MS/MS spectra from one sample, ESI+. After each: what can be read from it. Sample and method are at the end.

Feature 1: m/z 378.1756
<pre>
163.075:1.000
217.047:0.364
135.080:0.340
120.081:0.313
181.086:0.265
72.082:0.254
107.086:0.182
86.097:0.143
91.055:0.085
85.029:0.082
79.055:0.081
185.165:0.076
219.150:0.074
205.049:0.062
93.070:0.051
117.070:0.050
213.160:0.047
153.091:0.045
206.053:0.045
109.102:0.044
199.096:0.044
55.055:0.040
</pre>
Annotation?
Composition C16H28NO9+; not identified further. Collision energy 27.5.
Fragment ions: 55.055 = C4H7+; 79.055 = C6H7+; 85.029 = C4H5O2+; 91.055 = C7H7+; 93.070 = C7H9+; 107.086 = C8H11+; 109.102 = C8H13+; 117.070 = C9H9+; 135.080 = C9H11O+; 153.091 = C9H13O2+; 163.075 = C10H11O2+; 181.086 = C10H13O3+ (loss of C6H15NO6); 199.096 = C10H15O4+ (loss of C6H13NO5); 205.049 = C11H9O4+ (loss of C5H19NO5)

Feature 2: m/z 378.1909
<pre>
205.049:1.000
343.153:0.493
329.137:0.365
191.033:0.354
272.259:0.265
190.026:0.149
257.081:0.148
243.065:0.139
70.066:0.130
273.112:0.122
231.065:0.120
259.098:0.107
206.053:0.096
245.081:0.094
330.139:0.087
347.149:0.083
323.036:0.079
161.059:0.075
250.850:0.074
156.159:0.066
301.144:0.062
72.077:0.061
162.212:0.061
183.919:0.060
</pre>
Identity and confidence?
Composition C20H28NO6+; not identified further. Collision energy 27.5.
Fragment ions: 190.026 = C10H6O4+•; 191.033 = C10H7O4+ (loss of C10H21NO2); 205.049 = C11H9O4+ (loss of C9H19NO2); 231.065 = C13H11O4+ (loss of C7H17NO2); 245.081 = C14H13O4+ (loss of C6H15NO2); 259.098 = C15H15O4+ (loss of C5H13NO2); 273.112 = C16H17O4+ (loss of C4H11NO2); 301.144 = C18H21O4+ (loss of C2H7NO2); 329.137 = C19H21O5+ (loss of CH7NO); 343.153 = C20H23O5+ (loss of H2O + NH3); 347.149 = C19H23O6+ (loss of CH5N)

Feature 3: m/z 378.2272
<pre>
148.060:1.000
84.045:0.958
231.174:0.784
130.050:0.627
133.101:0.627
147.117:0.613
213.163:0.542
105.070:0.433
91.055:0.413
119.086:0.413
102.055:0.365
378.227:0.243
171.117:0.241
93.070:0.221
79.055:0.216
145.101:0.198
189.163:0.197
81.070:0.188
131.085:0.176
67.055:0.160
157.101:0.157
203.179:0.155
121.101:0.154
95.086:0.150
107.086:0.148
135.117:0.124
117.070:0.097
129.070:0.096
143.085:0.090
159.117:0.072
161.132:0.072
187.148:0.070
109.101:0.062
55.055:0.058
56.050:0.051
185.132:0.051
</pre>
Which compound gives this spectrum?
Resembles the [M+H]+ spectrum of FA 22:4 amide of glutamic acid (m/z 462.3214); the precursor differs by -C6H12. 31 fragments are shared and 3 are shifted. That gives C21H31NO5 ([M+H]+). Probably C6H12 fewer (shorter chain); the site is not known. The scaffold is a hypothesis. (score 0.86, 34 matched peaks). Collision energy 27.5.
Fragment ions: 79.055 = C6H7+; 81.070 = C6H9+; 84.045 = C4H6NO+; 91.055 = C7H7+; 93.070 = C7H9+; 95.086 = C7H11+; 102.055 = C4H8NO2+; 105.070 = C8H9+; 107.086 = C8H11+; 109.101 = C8H13+; 117.070 = C9H9+; 119.086 = C9H11+; 121.101 = C9H13+; 129.070 = C10H9+; 130.050 = C5H8NO3+; 131.085 = C10H11+; 133.101 = C10H13+; 135.117 = C10H15+; 143.085 = C11H11+; 145.101 = C11H13+; 147.117 = C11H15+; 148.060 = C5H10NO4+; 157.101 = C12H13+; 159.117 = C12H15+; 161.132 = C12H17+; 171.117 = C13H15+; 185.132 = C14H17+ (loss of C7H15NO5); 187.148 = C14H19+ (loss of C7H13NO5); 189.163 = C14H21+ (loss of C7H11NO5); 203.179 = C15H23+ (loss of C6H9NO5); 213.163 = C16H21+ (loss of C5H11NO5); 231.174 = C16H23O+ (loss of C5H9NO4); 378.227 = C21H32NO5+ precursor

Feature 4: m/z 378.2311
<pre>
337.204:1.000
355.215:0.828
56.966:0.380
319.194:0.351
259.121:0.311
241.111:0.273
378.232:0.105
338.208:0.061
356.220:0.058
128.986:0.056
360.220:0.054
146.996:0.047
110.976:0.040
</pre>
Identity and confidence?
Not annotated. Collision energy 27.5.

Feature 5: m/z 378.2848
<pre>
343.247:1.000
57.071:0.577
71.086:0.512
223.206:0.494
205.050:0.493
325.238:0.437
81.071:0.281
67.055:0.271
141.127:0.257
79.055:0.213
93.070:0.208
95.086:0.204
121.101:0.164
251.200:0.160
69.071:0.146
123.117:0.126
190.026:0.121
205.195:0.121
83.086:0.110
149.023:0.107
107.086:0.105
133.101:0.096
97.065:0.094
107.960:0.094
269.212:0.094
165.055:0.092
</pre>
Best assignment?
Ion C19H40NO6+, likely [M+NH4]+ of C19H36O6; structure open. Collision energy 27.5.
Fragment ions: 57.071 = C4H9+; 67.055 = C5H7+; 69.071 = C5H9+; 71.086 = C5H11+; 79.055 = C6H7+; 81.071 = C6H9+; 83.086 = C6H11+; 93.070 = C7H9+; 95.086 = C7H11+; 97.065 = C6H9O+; 107.086 = C8H11+; 121.101 = C9H13+; 123.117 = C9H15+; 133.101 = C10H13+; 141.127 = C9H17O+; 165.055 = C9H9O3+; 205.195 = C15H25+ (loss of C4H15NO6); 251.200 = C16H27O2+ (loss of C3H13NO4); 269.212 = C16H29O3+ (loss of C3H11NO3); 325.238 = C19H33O4+ (loss of 2 H2O + NH3); 343.247 = C19H35O5+ (loss of H2O + NH3)

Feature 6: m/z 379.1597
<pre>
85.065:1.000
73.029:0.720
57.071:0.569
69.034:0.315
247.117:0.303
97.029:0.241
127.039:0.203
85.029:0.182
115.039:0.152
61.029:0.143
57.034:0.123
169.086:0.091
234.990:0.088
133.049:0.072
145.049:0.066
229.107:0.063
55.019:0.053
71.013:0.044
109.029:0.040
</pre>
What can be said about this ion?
Composition C16H27O10+; not identified further. Collision energy 27.5.
Fragment ions: 55.019 = C3H3O+; 57.034 = C3H5O+; 57.071 = C4H9+; 61.029 = C2H5O2+; 69.034 = C4H5O+; 71.013 = C3H3O2+; 73.029 = C3H5O2+; 85.029 = C4H5O2+; 85.065 = C5H9O+; 97.029 = C5H5O2+; 109.029 = C6H5O2+; 115.039 = C5H7O3+; 127.039 = C6H7O3+; 133.049 = C5H9O4+; 145.049 = C6H9O4+; 169.086 = C9H13O3+; 229.107 = C11H17O5+ (loss of C5H10O5); 247.117 = C11H19O6+ (loss of C5H8O4)

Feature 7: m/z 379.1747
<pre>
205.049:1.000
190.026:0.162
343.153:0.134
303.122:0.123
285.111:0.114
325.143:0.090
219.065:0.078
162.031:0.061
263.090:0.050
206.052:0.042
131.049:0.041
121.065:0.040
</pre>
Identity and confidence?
Ion C20H27O7+, likely [M+H]+ of C20H26O7; structure open. Collision energy 27.5.
Fragment ions: 121.065 = C8H9O+; 131.049 = C9H7O+; 190.026 = C10H6O4+•; 205.049 = C11H9O4+ (loss of C9H18O3); 219.065 = C12H11O4+ (loss of C8H16O3); 285.111 = C17H17O4+ (loss of C3H10O3); 303.122 = C17H19O5+ (loss of C3H8O2); 325.143 = C20H21O4+ (loss of 3 H2O); 343.153 = C20H23O5+ (loss of 2 H2O)

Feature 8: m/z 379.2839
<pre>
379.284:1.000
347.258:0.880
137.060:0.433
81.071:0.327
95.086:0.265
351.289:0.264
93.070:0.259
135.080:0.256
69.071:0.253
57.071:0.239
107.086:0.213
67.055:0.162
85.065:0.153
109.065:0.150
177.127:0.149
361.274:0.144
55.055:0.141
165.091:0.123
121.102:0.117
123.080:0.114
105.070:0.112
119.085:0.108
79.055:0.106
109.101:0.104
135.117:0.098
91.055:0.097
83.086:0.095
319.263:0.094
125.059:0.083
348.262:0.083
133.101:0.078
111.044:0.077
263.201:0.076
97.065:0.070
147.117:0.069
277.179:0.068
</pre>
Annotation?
Composition C23H39O4+; not identified further. Collision energy 27.5.
Fragment ions: 55.055 = C4H7+; 57.071 = C4H9+; 67.055 = C5H7+; 69.071 = C5H9+; 79.055 = C6H7+; 81.071 = C6H9+; 83.086 = C6H11+; 85.065 = C5H9O+; 91.055 = C7H7+; 93.070 = C7H9+; 95.086 = C7H11+; 97.065 = C6H9O+; 105.070 = C8H9+; 107.086 = C8H11+; 109.065 = C7H9O+; 109.101 = C8H13+; 111.044 = C6H7O2+; 119.085 = C9H11+; 121.102 = C9H13+; 123.080 = C8H11O+; 125.059 = C7H9O2+; 133.101 = C10H13+; 135.080 = C9H11O+; 135.117 = C10H15+; 137.060 = C8H9O2+; 147.117 = C11H15+; 165.091 = C10H13O2+; 177.127 = C12H17O+; 263.201 = C17H27O2+ (loss of C6H12O2); 277.179 = C17H25O3+ (loss of C6H14O); 319.263 = C21H35O2+ (loss of C2H4O2); 347.258 = C22H35O3+ (loss of CH4O); 351.289 = C22H39O3+ (loss of CO); 361.274 = C23H37O3+ (loss of H2O); 379.284 = C23H39O4+ precursor

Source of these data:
Study organism: Clematis chinensis
Mass spectrometer: Q Exactive
Data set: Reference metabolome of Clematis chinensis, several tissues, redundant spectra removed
